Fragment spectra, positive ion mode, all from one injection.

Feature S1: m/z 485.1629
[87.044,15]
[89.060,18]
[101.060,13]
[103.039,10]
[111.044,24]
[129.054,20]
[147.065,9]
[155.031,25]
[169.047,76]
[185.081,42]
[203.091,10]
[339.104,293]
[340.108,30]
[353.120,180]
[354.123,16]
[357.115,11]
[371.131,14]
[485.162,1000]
C20H30NaO12+; most likely C20H30O12 as [M+Na]+. No structure assigned. Eluted at 3.9 min.
Peaks: 87.044 C4H7O2+; 89.060 C4H9O2+; 101.060 C5H9O2+; 111.044 C6H7O2+; 129.054 C6H9O3+; 155.031 C5H8NaO4+; 169.047 C6H10NaO4+; 185.081 C9H13O4+; 339.104 C14H20NaO8+ (loss of C6H10O4); 353.120 C15H22NaO8+ (loss of C5H8O4); 371.131 C15H24NaO9+ (loss of C5H6O3); 485.162 precursor

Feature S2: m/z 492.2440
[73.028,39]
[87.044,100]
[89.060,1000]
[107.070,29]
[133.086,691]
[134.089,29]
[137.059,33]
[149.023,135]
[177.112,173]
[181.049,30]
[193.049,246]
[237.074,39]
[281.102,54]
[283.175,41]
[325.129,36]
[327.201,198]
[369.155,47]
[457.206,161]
C22H38NO11+; most likely C22H34O11 as [M+NH4]+. No structure assigned. Eluted at 3.7 min.
Chance of each structure for C22H34O11 [M+NH4]+: 0.13 O=C(O)c1ccccc1C(=O)OCCOCCOCCOCCOCCOCCOCCO (in silico); 0.87 none of these
Peaks: 87.044 C4H7O2+; 89.060 C4H9O2+; 133.086 C6H13O3+; 149.023 C8H5O3+; 177.112 C8H17O4+; 193.049 C10H9O4+; 283.175 C12H27O7+; 327.201 C14H31O8+ (loss of C8H7NO3); 457.206 C22H33O10+ (loss of H2O + NH3)

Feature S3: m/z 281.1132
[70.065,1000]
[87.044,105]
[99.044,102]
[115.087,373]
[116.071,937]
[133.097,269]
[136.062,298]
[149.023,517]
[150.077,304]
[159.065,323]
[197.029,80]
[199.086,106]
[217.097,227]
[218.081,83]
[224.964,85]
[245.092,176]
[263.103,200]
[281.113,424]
C13H17N2O5+; most likely C13H16N2O5 as [M+H]+. No structure assigned. Eluted at 0.5 min.
Chance of each structure for C13H16N2O5 [M+H]+: 0.21 NCCCC(NC(=O)c1ccccc1C(=O)O)C(=O)O; 0.79 none of these
Peaks: 70.065 C4H8N+; 87.044 C4H7O2+ (loss of C9H10N2O3); 99.044 C5H7O2+ (loss of C8H10N2O3); 115.087 C5H11N2O+ (loss of C8H6O4); 116.071 C5H10NO2+ (loss of C8H7NO3); 133.097 C5H13N2O2+ (loss of C8H4O3); 149.023 C8H5O3+ (loss of C5H12N2O2); 159.065 C7H11O4+ (loss of C6H6N2O); 199.086 C12H11N2O+ (loss of CH6O4); 217.097 C12H13N2O2+ (loss of CH2O2 + H2O); 218.081 C12H12NO3+ (loss of CH5NO2); 245.092 C13H13N2O3+ (loss of 2 H2O); 263.103 C13H15N2O4+ (loss of H2O); 281.113 precursor

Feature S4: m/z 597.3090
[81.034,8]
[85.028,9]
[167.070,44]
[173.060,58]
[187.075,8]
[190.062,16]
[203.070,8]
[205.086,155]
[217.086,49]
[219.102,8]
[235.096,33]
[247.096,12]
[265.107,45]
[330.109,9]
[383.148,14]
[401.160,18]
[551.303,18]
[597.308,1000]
C25H50NaO14+; most likely C25H50O14 as [M+Na]+. No structure assigned. Class: Carboxylic acids and derivatives. This ion alone may not settle the call. Eluted at 3.5 min.
Peaks: 81.034 C5H5O+; 85.028 C4H5O2+; 167.070 C9H11O3+; 173.060 C11H9O2+; 187.075 C12H11O2+; 190.062 C11H10O3+•; 203.070 C12H11O3+; 205.086 C12H13O3+; 217.086 C13H13O3+; 219.102 C13H15O3+; 235.096 C13H15O4+; 247.096 C14H15O4+; 265.107 C14H17O5+; 551.303 C24H48NaO12+ (loss of CH2O2); 597.308 precursor

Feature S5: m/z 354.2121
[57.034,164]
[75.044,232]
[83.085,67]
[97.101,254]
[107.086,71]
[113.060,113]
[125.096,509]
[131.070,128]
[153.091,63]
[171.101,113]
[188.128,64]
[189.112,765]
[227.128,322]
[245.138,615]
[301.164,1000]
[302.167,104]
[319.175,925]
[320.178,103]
C15H32NO8+; most likely C15H28O8 as [M+NH4]+. No structure assigned. Eluted at 3.4 min.
Chance of each structure for C15H28O8 [M+NH4]+: 0.10 bis(2,3-dihydroxypropyl) nonanedioate, O=C(CCCCCCCC(=O)OCC(O)CO)OCC(O)CO; 0.05 O=C(O)CCCCCCCC(=O)OCC(O)COCC(O)CO (in silico); 0.85 none of these
Peaks: 57.034 C3H5O+; 75.044 C3H7O2+; 83.085 C6H11+; 97.101 C7H13+; 107.086 C8H11+; 113.060 C6H9O2+; 125.096 C8H13O+; 131.070 C6H11O3+; 153.091 C9H13O2+; 171.101 C9H15O3+ (loss of C6H17NO5); 188.128 C9H18NO3+ (loss of C6H14O5); 189.112 C9H17O4+ (loss of C6H15NO4); 227.128 C12H19O4+ (loss of C3H13NO4); 245.138 C12H21O5+ (loss of C3H11NO3); 301.164 C15H25O6+ (loss of 2 H2O + NH3); 319.175 C15H27O7+ (loss of H2O + NH3)

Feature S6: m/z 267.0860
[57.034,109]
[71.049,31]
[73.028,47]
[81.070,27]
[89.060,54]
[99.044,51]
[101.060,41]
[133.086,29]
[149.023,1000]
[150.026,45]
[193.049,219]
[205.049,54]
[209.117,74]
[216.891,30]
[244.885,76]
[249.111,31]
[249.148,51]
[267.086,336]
Tentative composition C13H15O6+. Eluted at 2.2 min.
Peaks: 57.034 C3H5O+; 73.028 C3H5O2+ (loss of C10H10O4); 89.060 C4H9O2+ (loss of C9H6O4); 99.044 C5H7O2+ (loss of C8H8O4); 101.060 C5H9O2+ (loss of C8H6O4); 149.023 C8H5O3+ (loss of C5H10O3); 193.049 C10H9O4+ (loss of C3H6O2); 205.049 C11H9O4+ (loss of C2H6O2); 267.086 precursor

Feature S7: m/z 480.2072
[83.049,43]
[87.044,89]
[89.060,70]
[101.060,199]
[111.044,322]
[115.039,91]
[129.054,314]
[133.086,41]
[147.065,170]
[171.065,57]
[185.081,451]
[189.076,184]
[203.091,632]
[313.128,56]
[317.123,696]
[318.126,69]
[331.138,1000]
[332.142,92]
C20H34NO12+; most likely C20H30O12 as [M+NH4]+. No structure assigned. Eluted at 3.9 min.
Peaks: 83.049 C5H7O+; 87.044 C4H7O2+; 89.060 C4H9O2+; 101.060 C5H9O2+; 111.044 C6H7O2+; 115.039 C5H7O3+; 129.054 C6H9O3+; 133.086 C6H13O3+; 147.065 C6H11O4+; 171.065 C8H11O4+; 185.081 C9H13O4+; 189.076 C8H13O5+; 203.091 C9H15O5+; 313.128 C15H21O7+ (loss of C5H13NO5); 317.123 C14H21O8+ (loss of C6H13NO4); 331.138 C15H23O8+ (loss of C5H11NO4)

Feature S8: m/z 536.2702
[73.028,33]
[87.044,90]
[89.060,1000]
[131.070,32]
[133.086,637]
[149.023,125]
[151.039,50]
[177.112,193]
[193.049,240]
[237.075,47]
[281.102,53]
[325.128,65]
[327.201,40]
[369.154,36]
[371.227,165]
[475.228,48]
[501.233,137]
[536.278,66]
C24H42NO12+; most likely C24H38O12 as [M+NH4]+. No structure assigned. Class: Benzene and substituted derivatives. Eluted at 3.8 min.
Chance of each structure for C24H38O12 [M+NH4]+: 0.16 O=C(O)c1ccccc1C(=O)OCCOCCOCCOCCOCCOCCOCCOCCO (in silico); 0.03 O=C(OCCOCCOCCOCCO)c1ccccc1C(=O)OCCOCCOCCOCCO; 0.81 none of these
Peaks: 87.044 C4H7O2+; 89.060 C4H9O2+; 133.086 C6H13O3+; 149.023 C8H5O3+; 151.039 C8H7O3+; 177.112 C8H17O4+; 193.049 C10H9O4+; 237.075 C12H13O5+; 281.102 C14H17O6+; 371.227 C16H35O9+ (loss of C8H7NO3); 501.233 C24H37O11+ (loss of H2O + NH3)

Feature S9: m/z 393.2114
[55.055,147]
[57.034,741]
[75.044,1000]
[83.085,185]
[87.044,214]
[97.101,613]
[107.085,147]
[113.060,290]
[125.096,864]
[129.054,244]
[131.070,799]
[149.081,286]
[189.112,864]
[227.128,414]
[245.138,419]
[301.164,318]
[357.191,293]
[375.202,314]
C18H33O9+; most likely C18H32O9 as [M+H]+. No structure assigned. Eluted at 3.4 min.
Peaks: 55.055 C4H7+; 57.034 C3H5O+; 75.044 C3H7O2+; 83.085 C6H11+; 87.044 C4H7O2+; 97.101 C7H13+; 107.085 C8H11+; 113.060 C6H9O2+; 125.096 C8H13O+; 129.054 C6H9O3+; 131.070 C6H11O3+; 149.081 C6H13O4+; 189.112 C9H17O4+; 227.128 C12H19O4+ (loss of C6H14O5); 245.138 C12H21O5+ (loss of C6H12O4); 301.164 C15H25O6+ (loss of C3H8O3); 357.191 C18H29O7+ (loss of 2 H2O); 375.202 C18H31O8+ (loss of H2O)

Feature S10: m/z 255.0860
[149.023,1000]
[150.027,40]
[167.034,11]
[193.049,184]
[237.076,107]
C12H15O6+; most likely C12H14O6 as [M+H]+. No structure assigned. Eluted at 2.7 min.
Chance of each structure for C12H14O6 [M+H]+: 0.36 Bis(2-Hydroxyethyl) terephthalate, O=C(OCCO)c1ccc(C(=O)OCCO)cc1; 0.64 none of these
Peaks: 149.023 C8H5O3+ (loss of C4H10O3); 193.049 C10H9O4+ (loss of C2H6O2); 237.076 C12H13O5+ (loss of H2O)

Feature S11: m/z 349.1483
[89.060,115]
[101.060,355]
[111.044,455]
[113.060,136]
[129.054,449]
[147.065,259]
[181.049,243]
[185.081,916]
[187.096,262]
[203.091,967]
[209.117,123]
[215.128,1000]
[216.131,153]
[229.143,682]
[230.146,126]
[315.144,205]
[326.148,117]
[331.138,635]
The ion is best explained as C15H25O9+. Eluted at 3.3 min.
Peaks: 89.060 C4H9O2+; 101.060 C5H9O2+; 111.044 C6H7O2+; 113.060 C6H9O2+; 129.054 C6H9O3+; 147.065 C6H11O4+; 181.049 C9H9O4+ (loss of C6H16O5); 185.081 C9H13O4+ (loss of C6H12O5); 187.096 C9H15O4+ (loss of C6H10O5); 203.091 C9H15O5+ (loss of C6H10O4); 209.117 C12H17O3+ (loss of C3H8O6); 215.128 C11H19O4+ (loss of C4H6O5); 229.143 C12H21O4+ (loss of C3H4O5); 331.138 C15H23O8+ (loss of H2O)

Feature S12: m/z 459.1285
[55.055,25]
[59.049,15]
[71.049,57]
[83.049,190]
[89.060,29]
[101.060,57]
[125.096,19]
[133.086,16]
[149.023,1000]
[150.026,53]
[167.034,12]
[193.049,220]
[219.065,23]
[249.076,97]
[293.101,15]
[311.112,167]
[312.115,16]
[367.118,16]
Tentative composition C23H23O10+. Eluted at 4.6 min.
Peaks: 71.049 C4H7O+; 83.049 C5H7O+; 101.060 C5H9O2+; 149.023 C8H5O3+; 193.049 C10H9O4+; 249.076 C13H13O5+; 311.112 C15H19O7+ (loss of C8H4O3)

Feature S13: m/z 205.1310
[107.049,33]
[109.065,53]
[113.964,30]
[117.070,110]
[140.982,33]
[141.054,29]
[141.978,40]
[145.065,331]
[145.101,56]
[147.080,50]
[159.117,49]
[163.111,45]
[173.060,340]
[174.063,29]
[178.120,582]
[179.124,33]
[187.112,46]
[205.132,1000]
C10H18N2NaO+; most likely C10H18N2O as [M+Na]+. No structure assigned. This ion alone may not settle the call. Eluted at 3.5 min.
Peaks: 107.049 C7H7O+ (loss of C3H11N2Na); 109.065 C7H9O+ (loss of C3H9N2Na); 117.070 C9H9+ (loss of CH9N2NaO); 178.120 C9H17NNaO+ (loss of HCN); 205.132 precursor

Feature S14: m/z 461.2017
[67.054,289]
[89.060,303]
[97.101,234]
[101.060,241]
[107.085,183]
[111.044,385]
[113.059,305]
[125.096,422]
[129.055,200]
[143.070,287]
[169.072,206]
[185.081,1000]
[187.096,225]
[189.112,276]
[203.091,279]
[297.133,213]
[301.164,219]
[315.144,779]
Tentative composition C21H33O11+. Eluted at 4.3 min.
Peaks: 67.054 C5H7+; 89.060 C4H9O2+; 97.101 C7H13+; 101.060 C5H9O2+; 107.085 C8H11+; 111.044 C6H7O2+; 113.059 C6H9O2+; 125.096 C8H13O+; 129.055 C6H9O3+; 143.070 C7H11O3+; 185.081 C9H13O4+; 187.096 C9H15O4+; 189.112 C9H17O4+; 203.091 C9H15O5+; 297.133 C15H21O6+ (loss of C6H12O5); 301.164 C15H25O6+ (loss of C6H8O5); 315.144 C15H23O7+ (loss of C6H10O4)

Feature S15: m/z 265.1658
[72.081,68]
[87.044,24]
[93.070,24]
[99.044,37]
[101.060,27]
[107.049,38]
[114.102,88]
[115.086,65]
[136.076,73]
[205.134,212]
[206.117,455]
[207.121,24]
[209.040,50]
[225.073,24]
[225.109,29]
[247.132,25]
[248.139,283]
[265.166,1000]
Ion formula C13H21N4O2+; adduct and structure open. Class: Benzene and substituted derivatives. Eluted at 0.7 min.
Peaks: 72.081 C4H10N+ (loss of C9H11N3O2); 87.044 C4H7O2+ (loss of C9H14N4); 93.070 C7H9+ (loss of C6H12N4O2); 99.044 C5H7O2+ (loss of C8H14N4); 101.060 C5H9O2+ (loss of C8H12N4); 107.049 C7H7O+ (loss of C6H14N4O); 114.102 C5H12N3+ (loss of C8H9NO2); 115.086 C5H11N2O+ (loss of C8H10N2O); 136.076 C8H10NO+ (loss of C5H11N3O); 205.134 C12H17N2O+ (loss of CH4N2O); 206.117 C12H16NO2+ (loss of CH5N3); 248.139 C13H18N3O2+ (loss of NH3); 265.166 precursor

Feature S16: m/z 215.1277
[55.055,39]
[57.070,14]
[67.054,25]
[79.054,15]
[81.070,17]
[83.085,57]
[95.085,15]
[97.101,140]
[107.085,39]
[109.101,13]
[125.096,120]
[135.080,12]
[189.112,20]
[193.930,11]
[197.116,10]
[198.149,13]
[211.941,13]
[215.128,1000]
Level 3: related to the [M+H]+ ion of Azelaic acid, O=C(O)CCCCCCCC(=O)O, with +C2H2 (+26.0157 Da). (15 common, 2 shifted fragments) Ion C11H19O4+, neutral C11H18O4. Likely change: C2H2 more (two carbons and a double bond). The link is tentative. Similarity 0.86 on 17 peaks. Eluted at 3.6 min.
Peaks: 55.055 C4H7+ (loss of C7H12O4); 67.054 C5H7+ (loss of C6H12O4); 79.054 C6H7+ (loss of C5H12O4); 81.070 C6H9+ (loss of C5H10O4); 83.085 C6H11+ (loss of C5H8O4); 95.085 C7H11+ (loss of C4H8O4); 97.101 C7H13+ (loss of C4H6O4); 107.085 C8H11+ (loss of C3H8O4); 109.101 C8H13+ (loss of C3H6O4); 125.096 C8H13O+ (loss of C3H6O3); 135.080 C9H11O+ (loss of C2H8O3); 189.112 C9H17O4+ (loss of C2H2); 197.116 C11H17O3+ (loss of H2O); 215.128 precursor

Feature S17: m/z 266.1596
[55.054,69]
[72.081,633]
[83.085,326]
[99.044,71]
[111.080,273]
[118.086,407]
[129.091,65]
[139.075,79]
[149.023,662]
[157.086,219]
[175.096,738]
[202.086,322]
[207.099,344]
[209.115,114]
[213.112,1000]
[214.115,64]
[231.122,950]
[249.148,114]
Ion formula C11H24NO6+; adduct and structure open. Eluted at 2.9 min.
Peaks: 55.054 C4H7+; 83.085 C6H11+ (loss of C5H13NO6); 99.044 C5H7O2+ (loss of C6H17NO4); 111.080 C7H11O+ (loss of C4H13NO5); 129.091 C7H13O2+ (loss of C4H11NO4); 139.075 C8H11O2+ (loss of C3H13NO4); 157.086 C8H13O3+ (loss of C3H11NO3); 175.096 C8H15O4+ (loss of C3H9NO2); 213.112 C11H17O4+ (loss of 2 H2O + NH3); 231.122 C11H19O5+ (loss of H2O + NH3)

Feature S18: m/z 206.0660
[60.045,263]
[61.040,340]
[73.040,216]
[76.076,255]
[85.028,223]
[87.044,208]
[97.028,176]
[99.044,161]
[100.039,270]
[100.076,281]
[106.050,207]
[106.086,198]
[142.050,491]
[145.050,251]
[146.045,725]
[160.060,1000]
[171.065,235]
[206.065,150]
C7H12NO6+; most likely C7H11NO6 as [M+H]+. No structure assigned. Eluted at 0.4 min.
Peaks: 60.045 C2H6NO+ (loss of C5H6O5); 76.076 C3H10NO+ (loss of C4H2O5); 85.028 C4H5O2+ (loss of C3H7NO4); 87.044 C4H7O2+ (loss of C3H5NO4); 97.028 C5H5O2+ (loss of C2H7NO4); 99.044 C5H7O2+ (loss of C2H5NO4); 100.039 C4H6NO2+ (loss of C3H6O4); 100.076 C5H10NO+ (loss of C2H2O5); 106.050 C3H8NO3+ (loss of C4H4O3); 106.086 C4H12NO2+ (loss of C3O4); 142.050 C6H8NO3+ (loss of CH2O2 + H2O); 145.050 C6H9O4+ (loss of CH3NO2); 146.045 C5H8NO4+ (loss of C2H4O2); 160.060 C6H10NO4+ (loss of CH2O2); 206.065 precursor

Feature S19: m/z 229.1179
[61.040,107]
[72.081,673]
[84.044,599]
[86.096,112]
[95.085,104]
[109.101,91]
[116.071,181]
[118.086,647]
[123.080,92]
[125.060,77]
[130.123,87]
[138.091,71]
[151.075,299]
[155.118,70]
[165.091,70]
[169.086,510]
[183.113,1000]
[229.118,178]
C10H16N2O4, [M+H]+: Pyroglutamylvaline or an isomer (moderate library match). CC(C)C(NC(=O)C1CCC(=O)N1)C(=O)O. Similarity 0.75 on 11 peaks. Eluted at 0.8 min.
Peaks: 72.081 C4H10N+ (loss of C6H7NO4); 84.044 C4H6NO+ (loss of C6H11NO3); 86.096 C5H12N+ (loss of C5H5NO4); 116.071 C5H10NO2+ (loss of C5H7NO2); 118.086 C5H12NO2+ (loss of C5H5NO2); 138.091 C8H12NO+ (loss of C2H5NO3); 155.118 C8H15N2O+ (loss of C2H2O3); 183.113 C9H15N2O2+ (loss of CH2O2); 229.118 precursor

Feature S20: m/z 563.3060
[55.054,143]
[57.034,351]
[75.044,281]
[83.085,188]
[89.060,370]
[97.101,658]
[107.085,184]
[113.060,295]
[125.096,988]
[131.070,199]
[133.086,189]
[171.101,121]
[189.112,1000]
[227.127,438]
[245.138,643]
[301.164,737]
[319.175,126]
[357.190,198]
C27H47O12+; most likely C27H46O12 as [M+H]+. No structure assigned. Eluted at 4.5 min.
Peaks: 55.054 C4H7+; 57.034 C3H5O+; 75.044 C3H7O2+; 83.085 C6H11+; 89.060 C4H9O2+; 97.101 C7H13+; 107.085 C8H11+; 113.060 C6H9O2+; 125.096 C8H13O+; 131.070 C6H11O3+; 133.086 C6H13O3+; 171.101 C9H15O3+; 189.112 C9H17O4+; 227.127 C12H19O4+; 245.138 C12H21O5+; 301.164 C15H25O6+; 319.175 C15H27O7+; 357.190 C18H29O7+

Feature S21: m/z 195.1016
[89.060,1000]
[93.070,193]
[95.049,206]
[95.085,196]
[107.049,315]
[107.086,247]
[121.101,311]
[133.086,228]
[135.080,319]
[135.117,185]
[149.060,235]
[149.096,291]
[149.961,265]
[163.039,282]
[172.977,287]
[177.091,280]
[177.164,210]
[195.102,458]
Ion formula C11H15O3+; adduct and structure open. Eluted at 0.2 min.
Peaks: 93.070 C7H9+ (loss of C4H6O3); 95.049 C6H7O+ (loss of C5H8O2); 95.085 C7H11+ (loss of C4H4O3); 107.049 C7H7O+ (loss of C4H8O2); 107.086 C8H11+ (loss of C3H4O3); 121.101 C9H13+ (loss of C2H2O3); 135.080 C9H11O+ (loss of C2H4O2); 149.060 C9H9O2+ (loss of C2H6O); 149.096 C10H13O+ (loss of CH2O2); 177.091 C11H13O2+ (loss of H2O); 195.102 precursor

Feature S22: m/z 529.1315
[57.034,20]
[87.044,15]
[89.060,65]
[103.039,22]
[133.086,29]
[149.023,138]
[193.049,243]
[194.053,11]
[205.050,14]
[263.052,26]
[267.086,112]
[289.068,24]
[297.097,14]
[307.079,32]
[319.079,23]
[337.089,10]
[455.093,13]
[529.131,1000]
C24H26NaO12+; most likely C24H26O12 as [M+Na]+. No structure assigned. Eluted at 3.9 min.
Peaks: 57.034 C3H5O+; 87.044 C4H7O2+; 89.060 C4H9O2+; 103.039 C4H7O3+; 133.086 C6H13O3+; 149.023 C8H5O3+; 193.049 C10H9O4+; 205.050 C11H9O4+; 263.052 C11H12NaO6+; 267.086 C13H15O6+; 289.068 C13H14NaO6+; 297.097 C14H17O7+; 307.079 C13H16NaO7+; 319.079 C14H16NaO7+; 337.089 C14H18NaO8+ (loss of C10H8O4); 529.131 precursor

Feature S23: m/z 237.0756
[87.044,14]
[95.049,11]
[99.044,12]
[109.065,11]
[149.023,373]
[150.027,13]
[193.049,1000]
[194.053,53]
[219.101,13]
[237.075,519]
Ion formula C12H13O5+; adduct and structure open. Eluted at 2.6 min.
Peaks: 149.023 C8H5O3+ (loss of C4H8O2); 193.049 C10H9O4+ (loss of C2H4O); 237.075 precursor

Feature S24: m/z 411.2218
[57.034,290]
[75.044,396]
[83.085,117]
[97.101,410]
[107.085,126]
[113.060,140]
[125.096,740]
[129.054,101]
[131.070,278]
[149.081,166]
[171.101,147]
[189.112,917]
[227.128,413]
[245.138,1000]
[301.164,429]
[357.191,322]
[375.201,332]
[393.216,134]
C18H35O10+; most likely C18H34O10 as [M+H]+. No structure assigned. Eluted at 3.4 min.
Peaks: 57.034 C3H5O+; 75.044 C3H7O2+; 83.085 C6H11+; 97.101 C7H13+; 107.085 C8H11+; 113.060 C6H9O2+; 125.096 C8H13O+; 129.054 C6H9O3+; 131.070 C6H11O3+; 149.081 C6H13O4+; 171.101 C9H15O3+; 189.112 C9H17O4+; 245.138 C12H21O5+ (loss of C6H14O5); 301.164 C15H25O6+ (loss of C3H10O4); 357.191 C18H29O7+ (loss of 3 H2O); 375.201 C18H31O8+ (loss of 2 H2O)

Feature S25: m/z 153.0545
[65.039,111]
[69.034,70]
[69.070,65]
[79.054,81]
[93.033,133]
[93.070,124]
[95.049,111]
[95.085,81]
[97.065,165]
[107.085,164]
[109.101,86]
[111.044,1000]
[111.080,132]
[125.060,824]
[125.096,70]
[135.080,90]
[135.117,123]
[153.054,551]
Ion formula C8H9O3+; adduct and structure open. Eluted at 0.0 min.
Peaks: 65.039 C5H5+ (loss of C3H4O3); 69.034 C4H5O+ (loss of C4H4O2); 69.070 C5H9+ (loss of C3O3); 79.054 C6H7+ (loss of C2H2O3); 93.033 C6H5O+ (loss of C2H4O2); 95.049 C6H7O+ (loss of C2H2O2); 97.065 C6H9O+ (loss of C2O2); 111.044 C6H7O2+ (loss of C2H2O); 125.060 C7H9O2+ (loss of CO); 153.054 precursor

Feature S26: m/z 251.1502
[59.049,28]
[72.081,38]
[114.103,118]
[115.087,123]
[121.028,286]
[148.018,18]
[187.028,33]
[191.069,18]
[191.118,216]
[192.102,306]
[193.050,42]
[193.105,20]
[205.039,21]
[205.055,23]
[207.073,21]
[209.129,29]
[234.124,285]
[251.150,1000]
C12H19N4O2+; most likely C12H18N4O2 as [M+H]+. No structure assigned. Eluted at 0.7 min.
Chance of each structure for C12H18N4O2 [M+H]+: 0.21 N-[4-(diaminomethylideneamino)butyl]-4-hydroxybenzamide, NC(N)=NCCCCNC(=O)c1ccc(O)cc1; 0.79 none of these
Peaks: 59.049 C3H7O+ (loss of C9H12N4O); 72.081 C4H10N+ (loss of C8H9N3O2); 114.103 C5H12N3+ (loss of C7H7NO2); 115.087 C5H11N2O+ (loss of C7H8N2O); 121.028 C7H5O2+ (loss of C5H14N4); 191.118 C11H15N2O+ (loss of CH4N2O); 192.102 C11H14NO2+ (loss of CH5N3); 234.124 C12H16N3O2+ (loss of NH3); 251.150 precursor

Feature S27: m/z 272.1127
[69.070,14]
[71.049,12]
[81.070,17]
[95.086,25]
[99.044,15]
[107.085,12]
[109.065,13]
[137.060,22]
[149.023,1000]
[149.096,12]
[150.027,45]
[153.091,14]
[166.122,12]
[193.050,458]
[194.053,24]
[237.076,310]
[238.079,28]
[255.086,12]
Ion formula C12H18NO6+; adduct and structure open. Eluted at 2.6 min.
Peaks: 149.023 C8H5O3+ (loss of C4H13NO3); 193.050 C10H9O4+ (loss of C2H9NO2); 237.076 C12H13O5+ (loss of H2O + NH3)

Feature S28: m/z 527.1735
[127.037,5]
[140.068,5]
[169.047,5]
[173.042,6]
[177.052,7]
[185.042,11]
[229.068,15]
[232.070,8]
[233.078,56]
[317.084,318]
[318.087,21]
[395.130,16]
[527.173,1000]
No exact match. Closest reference: 3-[4-(beta-D-Glucopyranosyloxy)-3,5-dimethoxyphenyl]-2-propen-1-yl beta-D-glucopyranoside, COc1cc(C=CCOC2OC(CO)C(O)C(O)C2O)cc(OC)c1OC1OC(CO)C(O)C(O)C1O ([M+Na]+ 557.1841), shifted by -30.0106 (-CH2O). 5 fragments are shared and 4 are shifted. So [M+Na]+ of C22H32O13. The formula is firmer than the structure. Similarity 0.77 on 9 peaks. Eluted at 2.9 min.
Peaks: 127.037 C4H8NaO3+; 169.047 C6H10NaO4+; 173.042 C5H10NaO5+; 185.042 C6H10NaO5+; 229.068 C8H14NaO6+; 233.078 C11H14NaO4+; 317.084 C11H18NaO9+; 395.130 C17H24NaO9+ (loss of C5H8O4); 527.173 precursor

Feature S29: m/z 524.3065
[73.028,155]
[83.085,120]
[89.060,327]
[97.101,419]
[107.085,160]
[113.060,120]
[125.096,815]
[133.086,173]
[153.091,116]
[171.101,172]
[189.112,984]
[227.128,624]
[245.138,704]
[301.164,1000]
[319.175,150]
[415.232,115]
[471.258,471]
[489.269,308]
C24H46NO11+; most likely C24H42O11 as [M+NH4]+. No structure assigned. Eluted at 4.7 min.
Peaks: 73.028 C3H5O2+; 83.085 C6H11+; 89.060 C4H9O2+; 97.101 C7H13+; 107.085 C8H11+; 113.060 C6H9O2+; 125.096 C8H13O+; 133.086 C6H13O3+; 153.091 C9H13O2+; 171.101 C9H15O3+; 189.112 C9H17O4+; 227.128 C12H19O4+; 245.138 C12H21O5+; 301.164 C15H25O6+; 319.175 C15H27O7+; 415.232 C21H35O8+ (loss of C3H11NO3); 471.258 C24H39O9+ (loss of 2 H2O + NH3); 489.269 C24H41O10+ (loss of H2O + NH3)

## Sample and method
Source given for the study: built environment
MS platform: Q Exactive
Material: wood surface swab
Extract: 50% ethanol
Surface location: stair_handrail
Method: C18 positive ESI Q Exactive Plus
Setting: research building
Project: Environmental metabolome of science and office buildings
Tags: built environment
